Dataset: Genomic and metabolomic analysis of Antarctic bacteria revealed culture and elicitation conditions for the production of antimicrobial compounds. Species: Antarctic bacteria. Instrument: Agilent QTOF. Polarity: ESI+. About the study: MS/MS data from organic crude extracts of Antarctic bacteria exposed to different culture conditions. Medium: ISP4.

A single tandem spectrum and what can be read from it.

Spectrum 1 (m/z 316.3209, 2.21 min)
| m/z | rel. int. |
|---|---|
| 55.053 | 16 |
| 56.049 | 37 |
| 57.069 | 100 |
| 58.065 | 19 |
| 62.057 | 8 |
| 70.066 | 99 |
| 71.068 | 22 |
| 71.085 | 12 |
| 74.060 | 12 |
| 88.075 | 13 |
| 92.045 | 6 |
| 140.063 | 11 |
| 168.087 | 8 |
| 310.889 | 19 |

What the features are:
1 (316.3209): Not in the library, but it fragments like 2,2'-(Tetradecylimino)diethanol (CCCCCCCCCCCCCCN(CCO)CCO) offset by +14.0157 = +CH2. Likely C19H41NO2, observed as [M+H]+. The formula is firmer than the structure.
Peaks:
55.053 C4H7+
56.049 C3H6N+
57.069 C4H9+
58.065 C3H8N+
70.066 C4H8N+
71.085 C5H11+
74.060 C3H8NO+
88.075 C4H10NO+
